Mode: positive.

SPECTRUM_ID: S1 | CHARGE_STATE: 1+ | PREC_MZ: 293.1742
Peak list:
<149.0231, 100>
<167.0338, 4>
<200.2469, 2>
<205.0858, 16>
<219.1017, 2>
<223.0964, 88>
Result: C17H25O4+; most likely C17H24O4 as [M+H]+. No structure assigned. Likely class: Benzene and substituted derivatives. tR 29.7 min.
Assigned peaks: 223.0964 C12H15O4+ loss of C5H10; 205.0858 C12H13O3+ loss of C5H12O; 149.0231 C8H5O3+

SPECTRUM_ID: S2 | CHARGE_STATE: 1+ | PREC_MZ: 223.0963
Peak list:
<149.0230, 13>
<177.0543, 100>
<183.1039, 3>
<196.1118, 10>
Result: Diethyl phthalate, CCOC(=O)c1ccccc1C(=O)OCC; C12H14O4, [M+H]+. No standard was run. tR 23.5 min.
Assigned peaks: 177.0543 C10H9O3+ loss of C2H6O; 149.0230 C8H5O3+ loss of C4H10O
Possible structures for C12H14O4 [M+H]+ (probability): Diethyl phthalate, CCOC(=O)c1ccccc1C(=O)OCC, p=92%; something else, p=8%

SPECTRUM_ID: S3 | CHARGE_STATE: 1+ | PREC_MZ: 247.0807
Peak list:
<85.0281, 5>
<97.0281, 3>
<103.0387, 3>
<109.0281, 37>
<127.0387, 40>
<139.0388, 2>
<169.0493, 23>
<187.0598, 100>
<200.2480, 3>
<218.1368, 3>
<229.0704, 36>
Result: Ion formula C10H15O7+; adduct and structure open. tR 18.4 min.
Assigned peaks: 229.0704 C10H13O6+ loss of H2O; 187.0598 C8H11O5+ loss of C2H4O2; 169.0493 C8H9O4+ loss of C2H6O3; 127.0387 C6H7O3+; 109.0281 C6H5O2+; 85.0281 C4H5O2+

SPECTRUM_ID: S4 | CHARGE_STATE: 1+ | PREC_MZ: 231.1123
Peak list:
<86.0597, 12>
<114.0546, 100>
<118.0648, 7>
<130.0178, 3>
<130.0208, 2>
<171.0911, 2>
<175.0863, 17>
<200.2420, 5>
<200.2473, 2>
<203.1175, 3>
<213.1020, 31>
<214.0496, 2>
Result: C13H15N2O2+; most likely C13H14N2O2 as [M+H]+. No structure assigned. tR 15.8 min.
Assigned peaks: 213.1020 C13H13N2O+ loss of H2O; 175.0863 C10H11N2O+ loss of C3H4O; 118.0648 C8H8N+; 114.0546 C5H8NO2+; 86.0597 C4H8NO+
Possible structures for C13H14N2O2 [M+H]+ (probability): N-[2-(1H-indol-3-yl)-2-oxoethyl]propanamide, CCC(=O)NCC(=O)c1c[nH]c2ccccc12, p=48%; something else, p=52%

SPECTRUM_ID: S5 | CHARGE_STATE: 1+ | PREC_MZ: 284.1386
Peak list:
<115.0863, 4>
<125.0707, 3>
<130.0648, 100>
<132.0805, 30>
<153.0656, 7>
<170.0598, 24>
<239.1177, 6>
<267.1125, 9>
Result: [M+H]+ of C16H17N3O2: cyclo(L-Trp-L-Pro), O=C1NC(Cc2c[nH]c3ccccc23)C(=O)N2CCCC12, or an isomer much like it. Likely class: Carboxylic acids and derivatives. tR 13.9 min.
Assigned peaks: 267.1125 C16H15N2O2+ loss of NH3; 239.1177 C15H15N2O+ loss of CH3NO; 170.0598 C11H8NO+; 153.0656 C7H9N2O2+; 132.0805 C9H10N+; 130.0648 C9H8N+
Possible structures for C16H17N3O2 [M+H]+ (probability): cyclo(L-Trp-L-Pro), O=C1NC(Cc2c[nH]c3ccccc23)C(=O)N2CCCC12, p=94%; something else, p=6%

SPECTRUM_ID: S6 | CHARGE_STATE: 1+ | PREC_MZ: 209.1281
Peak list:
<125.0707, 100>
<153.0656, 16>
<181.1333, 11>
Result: Ion formula C11H17N2O2+; adduct and structure open. tR 10.2 min.
Assigned peaks: 181.1333 C10H17N2O+ loss of CO; 153.0656 C7H9N2O2+ loss of C4H8; 125.0707 C6H9N2O+ loss of C5H8O

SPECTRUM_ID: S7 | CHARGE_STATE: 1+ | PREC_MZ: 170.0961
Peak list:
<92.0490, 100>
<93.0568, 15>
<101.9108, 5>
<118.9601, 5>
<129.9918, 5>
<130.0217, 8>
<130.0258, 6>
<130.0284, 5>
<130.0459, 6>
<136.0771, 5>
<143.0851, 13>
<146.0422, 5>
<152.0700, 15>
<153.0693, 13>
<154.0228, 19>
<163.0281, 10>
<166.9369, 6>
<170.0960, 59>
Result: Ion formula C12H12N+; adduct and structure open. Likely class: Benzene and substituted derivatives. tR 24.5 min.
Assigned peaks: 170.0960 C12H12N+ (precursor); 153.0693 C12H9+ loss of NH3; 143.0851 C11H11+ loss of HCN; 93.0568 C6H7N+•; 92.0490 C6H6N+ loss of C6H6

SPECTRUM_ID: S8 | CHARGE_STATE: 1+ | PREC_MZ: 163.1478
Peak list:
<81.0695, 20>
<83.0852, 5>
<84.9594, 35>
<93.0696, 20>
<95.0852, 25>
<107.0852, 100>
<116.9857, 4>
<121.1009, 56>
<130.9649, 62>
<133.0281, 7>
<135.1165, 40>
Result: Ion formula C12H19+; adduct and structure open. tR 24.2 min.
Assigned peaks: 135.1165 C10H15+ loss of C2H4; 121.1009 C9H13+ loss of C3H6; 107.0852 C8H11+ loss of C4H8; 95.0852 C7H11+ loss of C5H8; 93.0696 C7H9+ loss of C5H10; 83.0852 C6H11+ loss of C6H8; 81.0695 C6H9+ loss of C6H10

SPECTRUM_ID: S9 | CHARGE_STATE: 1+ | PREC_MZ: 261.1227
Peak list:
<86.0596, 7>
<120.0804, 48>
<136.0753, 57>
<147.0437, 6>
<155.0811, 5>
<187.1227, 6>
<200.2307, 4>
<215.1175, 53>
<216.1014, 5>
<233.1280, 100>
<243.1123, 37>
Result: C14H17N2O3+; most likely C14H16N2O3 as [M+H]+. No structure assigned. Likely class: Carboxylic acids and derivatives. tR 9.4 min.
Assigned peaks: 243.1123 C14H15N2O2+ loss of H2O; 233.1280 C13H17N2O2+ loss of CO; 216.1014 C13H14NO2+ loss of CH3NO; 215.1175 C13H15N2O+ loss of CH2O2; 187.1227 C12H15N2+ loss of C2H2O3; 155.0811 C7H11N2O2+; 147.0437 C9H7O2+; 136.0753 C8H10NO+; 120.0804 C8H10N+; 86.0596 C4H8NO+
Possible structures for C14H16N2O3 [M+H]+ (probability): cyclo(-L-Phe-D-6-Hyp), O=C1C(Cc2ccccc2)N=C(O)C2(O)CCCN12, p=18%; cyclo(Phe-4-Hyp), O=C1C(Cc2ccccc2)N=C(O)C2CC(O)CN12, p=13%; cyclo(tyrosyl-prolyl), O=C1NC(Cc2ccc(O)cc2)C(=O)N2CCCC12, p=13%; O=C1NC(Cc2ccccc2)C(=O)N2CCC(O)C12, p=5%; 3S-hydroxylcyclo(S-Pro-S-Phe), O=C1NC(Cc2ccccc2)C(=O)N2C(O)CCC12, p=4%; something else, p=47%

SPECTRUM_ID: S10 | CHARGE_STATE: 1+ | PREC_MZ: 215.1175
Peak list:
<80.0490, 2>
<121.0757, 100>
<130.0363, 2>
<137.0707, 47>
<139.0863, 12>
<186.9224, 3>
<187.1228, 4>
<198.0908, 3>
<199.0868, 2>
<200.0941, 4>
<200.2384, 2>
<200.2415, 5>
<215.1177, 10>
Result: C13H15N2O+; most likely C13H14N2O as [M+H]+. No structure assigned. tR 16.6 min.
Assigned peaks: 215.1177 C13H15N2O+ (precursor); 139.0863 C7H11N2O+ loss of C6H4; 137.0707 C7H9N2O+ loss of C6H6; 121.0757 C7H9N2+ loss of C6H6O

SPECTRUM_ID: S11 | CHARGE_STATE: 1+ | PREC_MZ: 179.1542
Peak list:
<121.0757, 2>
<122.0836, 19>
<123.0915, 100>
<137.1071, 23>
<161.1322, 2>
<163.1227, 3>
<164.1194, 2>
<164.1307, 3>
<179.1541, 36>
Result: C11H19N2+; most likely C11H18N2 as [M+H]+. No structure assigned. Likely class: Diazines. tR 23.8 min.
Assigned peaks: 179.1541 C11H19N2+ (precursor); 137.1071 C8H13N2+ loss of C3H6; 123.0915 C7H11N2+ loss of C4H8; 122.0836 C7H10N2+•
Possible structures for C11H18N2 [M+H]+ (probability): Cc1cnc(C)c(CCC(C)C)n1, p=10%; 2,5-Dimethyl-3-(2-methylbutyl)pyrazine, CCC(C)Cc1nc(C)cnc1C, p=5%; something else, p=85%

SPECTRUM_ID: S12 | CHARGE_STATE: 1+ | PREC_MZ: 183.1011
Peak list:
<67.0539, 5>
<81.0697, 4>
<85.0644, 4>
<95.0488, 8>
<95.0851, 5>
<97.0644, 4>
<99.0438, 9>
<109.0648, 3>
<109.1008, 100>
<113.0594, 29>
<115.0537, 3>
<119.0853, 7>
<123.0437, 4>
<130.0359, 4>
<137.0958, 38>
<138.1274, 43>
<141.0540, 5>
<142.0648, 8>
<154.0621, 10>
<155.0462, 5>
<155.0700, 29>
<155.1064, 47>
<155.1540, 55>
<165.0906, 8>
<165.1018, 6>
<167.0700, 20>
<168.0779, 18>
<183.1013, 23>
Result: Ion formula C10H15O3+; adduct and structure open. tR 18.4 min.
Assigned peaks: 183.1013 C10H15O3+ (precursor); 168.0779 C9H12O3+•; 167.0700 C9H11O3+ loss of CH4; 165.0906 C10H13O2+ loss of H2O; 155.1064 C9H15O2+ loss of CO; 155.0700 C8H11O3+ loss of C2H4; 141.0540 C7H9O3+ loss of C3H6; 137.0958 C9H13O+ loss of CH2O2; 119.0853 C9H11+ loss of CH2O2 + H2O; 113.0594 C6H9O2+ loss of C4H6O; 109.1008 C8H13+ loss of C2H2O3; 99.0438 C5H7O2+ loss of C5H8O; 97.0644 C6H9O+ loss of C4H6O2; 95.0851 C7H11+ loss of C3H4O3; 95.0488 C6H7O+ loss of C4H8O2; 67.0539 C5H7+
Possible structures for C10H14O3 [M+H]+ (probability): Camphoric anhydride, CC12CCC(C(=O)OC1=O)C2(C)C, p=8%; 3a,7a-dimethyl-4,5,6,7-tetrahydro-2-benzofuran-1,3-dione, CC12CCCCC1(C)C(=O)OC2=O, p=3%; something else, p=89%

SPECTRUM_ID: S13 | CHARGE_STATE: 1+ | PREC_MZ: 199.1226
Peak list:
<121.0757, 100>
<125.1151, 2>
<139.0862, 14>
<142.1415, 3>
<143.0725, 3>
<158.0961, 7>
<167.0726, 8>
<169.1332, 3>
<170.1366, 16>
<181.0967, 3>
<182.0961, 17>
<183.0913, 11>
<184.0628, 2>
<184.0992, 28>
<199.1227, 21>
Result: C13H15N2+; most likely C13H14N2 as [M+H]+. No structure assigned. tR 21.1 min.
Assigned peaks: 199.1227 C13H15N2+ (precursor); 184.0992 C12H12N2+•; 183.0913 C12H11N2+ loss of CH4; 182.0961 C13H12N+ loss of NH3; 158.0961 C11H12N+ loss of C2H3N; 121.0757 C7H9N2+ loss of C6H6

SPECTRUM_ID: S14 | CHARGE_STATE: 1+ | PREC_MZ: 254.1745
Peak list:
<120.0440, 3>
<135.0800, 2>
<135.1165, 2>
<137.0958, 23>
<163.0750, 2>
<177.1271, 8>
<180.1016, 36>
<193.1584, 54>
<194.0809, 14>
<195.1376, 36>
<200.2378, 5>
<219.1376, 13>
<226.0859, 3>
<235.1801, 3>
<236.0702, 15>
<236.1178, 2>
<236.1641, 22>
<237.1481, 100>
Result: Ion formula C14H24NO3+; adduct and structure open. tR 20.9 min.
Assigned peaks: 237.1481 C14H21O3+ loss of NH3; 236.1641 C14H22NO2+ loss of H2O; 219.1376 C14H19O2+ loss of H2O + NH3; 195.1376 C12H19O2+ loss of C2H5NO; 193.1584 C13H21O+ loss of CH3NO2; 180.1016 C10H14NO2+ loss of C4H10O; 177.1271 C12H17O+ loss of C2H7NO2; 137.0958 C9H13O+
Possible structures for C14H23NO3 [M+H]+ (probability): 2-(2,4-ditert-butyl-5-oxofuran-2-yl)acetamide, CC(C)(C)C1=CC(CC(N)=O)(C(C)(C)C)OC1=O, p=6%; CC(C)C1C(=O)NC(=O)CC12CCOC(C)(C)C2, p=4%; CCCC1C(=O)NC(=O)CC12CCOC(C)(C)C2, p=3%; something else, p=87%

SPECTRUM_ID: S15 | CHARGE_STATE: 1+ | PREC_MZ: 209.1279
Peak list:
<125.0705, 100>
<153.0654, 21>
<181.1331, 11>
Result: Ion formula C11H17N2O2+; adduct and structure open. tR 8.3 min.
Assigned peaks: 181.1331 C10H17N2O+ loss of CO; 153.0654 C7H9N2O2+ loss of C4H8; 125.0705 C6H9N2O+ loss of C5H8O

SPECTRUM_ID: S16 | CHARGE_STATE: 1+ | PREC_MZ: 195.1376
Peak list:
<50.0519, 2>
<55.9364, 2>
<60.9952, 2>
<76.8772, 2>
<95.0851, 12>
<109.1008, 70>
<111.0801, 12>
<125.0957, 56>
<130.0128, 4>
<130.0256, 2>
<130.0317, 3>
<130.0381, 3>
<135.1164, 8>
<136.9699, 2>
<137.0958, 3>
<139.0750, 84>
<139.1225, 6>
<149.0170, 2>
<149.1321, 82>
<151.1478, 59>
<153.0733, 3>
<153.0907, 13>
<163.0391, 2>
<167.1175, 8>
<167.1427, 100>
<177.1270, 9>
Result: Ion formula C12H19O2+; adduct and structure open. tR 23.7 min.
Assigned peaks: 177.1270 C12H17O+ loss of H2O; 167.1427 C11H19O+ loss of CO; 153.0907 C9H13O2+ loss of C3H6; 151.1478 C11H19+ loss of CO2; 149.1321 C11H17+ loss of CH2O2; 139.0750 C8H11O2+ loss of C4H8; 135.1164 C10H15+ loss of C2H4O2; 125.0957 C8H13O+ loss of C4H6O; 111.0801 C7H11O+ loss of C5H8O; 109.1008 C8H13+ loss of C4H6O2; 95.0851 C7H11+
Possible structures for C12H18O2 [M+H]+ (probability): 4-ethylidene-1,8,8-trimethyl-2-oxabicyclo[3.2.1]octan-3-one, CC=C1C(=O)OC2(C)CCC1C2(C)C, p=15%; something else, p=85%

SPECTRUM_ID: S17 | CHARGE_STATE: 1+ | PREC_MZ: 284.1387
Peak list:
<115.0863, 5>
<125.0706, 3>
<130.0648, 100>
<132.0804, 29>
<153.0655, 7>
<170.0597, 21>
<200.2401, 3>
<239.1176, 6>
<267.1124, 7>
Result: [M+H]+ of C16H17N3O2: cyclo(L-Trp-L-Pro), O=C1NC(Cc2c[nH]c3ccccc23)C(=O)N2CCCC12, or an isomer much like it. Likely class: Carboxylic acids and derivatives. tR 14.4 min.
Assigned peaks: 267.1124 C16H15N2O2+ loss of NH3; 239.1176 C15H15N2O+ loss of CH3NO; 170.0597 C11H8NO+; 153.0655 C7H9N2O2+; 132.0804 C9H10N+; 130.0648 C9H8N+; 115.0863 C5H11N2O+
Possible structures for C16H17N3O2 [M+H]+ (probability): cyclo(L-Trp-L-Pro), O=C1NC(Cc2c[nH]c3ccccc23)C(=O)N2CCCC12, p=94%; something else, p=6%

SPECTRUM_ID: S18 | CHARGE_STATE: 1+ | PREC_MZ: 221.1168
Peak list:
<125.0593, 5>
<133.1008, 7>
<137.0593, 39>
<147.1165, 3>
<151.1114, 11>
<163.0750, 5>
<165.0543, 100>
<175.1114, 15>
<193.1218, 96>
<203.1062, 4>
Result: C13H17O3+; most likely C13H16O3 as [M+H]+. No structure assigned. tR 25.6 min.
Assigned peaks: 203.1062 C13H15O2+ loss of H2O; 193.1218 C12H17O2+ loss of CO; 175.1114 C12H15O+ loss of CH2O2; 165.0543 C9H9O3+ loss of C4H8; 163.0750 C10H11O2+ loss of C3H6O; 151.1114 C10H15O+ loss of C3H2O2; 137.0593 C8H9O2+ loss of C5H8O; 133.1008 C10H13+ loss of C3H4O3; 125.0593 C7H9O2+ loss of C6H8O
Possible structures for C13H16O3 [M+H]+ (probability): 8-methoxy-2,2-dimethyl-3,4-dihydrochromene-6-carbaldehyde, COc1cc(C=O)cc2c1OC(C)(C)CC2, p=20%; 7-methoxy-2,2-dimethyl-3,4-dihydrochromene-6-carbaldehyde, COc1cc2c(cc1C=O)CCC(C)(C)O2, p=4%; 2-hydroxy-4-methoxy-5-(2-methylbut-3-en-2-yl)benzaldehyde, C=CC(C)(C)c1cc(C=O)c(O)cc1OC, p=3%; something else, p=73%

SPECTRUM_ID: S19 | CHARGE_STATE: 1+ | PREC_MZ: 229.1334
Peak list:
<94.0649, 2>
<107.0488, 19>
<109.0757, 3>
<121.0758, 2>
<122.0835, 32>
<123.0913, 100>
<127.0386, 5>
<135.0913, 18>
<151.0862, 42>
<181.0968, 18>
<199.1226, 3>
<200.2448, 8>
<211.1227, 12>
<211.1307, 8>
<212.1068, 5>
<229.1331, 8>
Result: C14H17N2O+; most likely C14H16N2O as [M+H]+. No structure assigned. tR 18.6 min.
Assigned peaks: 229.1331 C14H17N2O+ (precursor); 212.1068 C14H14NO+ loss of NH3; 211.1227 C14H15N2+ loss of H2O; 151.0862 C8H11N2O+ loss of C6H6; 135.0913 C8H11N2+ loss of C6H6O; 123.0913 C7H11N2+; 122.0835 C7H10N2+•; 107.0488 C7H7O+

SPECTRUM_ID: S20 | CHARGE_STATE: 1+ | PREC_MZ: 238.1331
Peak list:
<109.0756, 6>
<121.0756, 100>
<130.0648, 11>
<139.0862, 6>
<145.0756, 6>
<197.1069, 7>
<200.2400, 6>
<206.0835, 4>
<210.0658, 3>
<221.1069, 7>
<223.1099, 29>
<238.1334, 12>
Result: C15H16N3+; most likely C15H15N3 as [M+H]+. No structure assigned. Likely class: Indoles and derivatives. tR 20.7 min.
Assigned peaks: 238.1334 C15H16N3+ (precursor); 223.1099 C14H13N3+•; 221.1069 C15H13N2+ loss of NH3; 197.1069 C13H13N2+ loss of C2H3N; 145.0756 C9H9N2+ loss of C6H7N; 130.0648 C9H8N+; 121.0756 C7H9N2+; 109.0756 C6H9N2+
Possible structures for C15H15N3 [M+H]+ (probability): Cc1cnc(Cc2c[nH]c3ccccc23)c(C)n1 (in silico), p=8%; Cc1cnc(C)c(Cc2c[nH]c3ccccc23)n1 (in silico), p=7%; something else, p=85%

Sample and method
Organism: Streptomyces tendae
Instrument: LTQ Orbitrap XL
Study design: A Streptomyces tendae isolate with quorum sensing inhibitory activity was characterised by genome mining and LC-HRMS/MS of its crude ethyl acetate extract. The data are used for molecular networking and dereplication of metabolites such as cyclic dipeptides. There is no comparison design.
This injection: strain: VITAKN; genome: PRJNA600621; material: culture supernatant extract; method: LTQ Orbitrap XL; extract: ethyl acetate; medium: AM3 medium with 3% sea salt
Dataset: Streptomyces tendae VITAKN with quorum sensing inhibitory activity
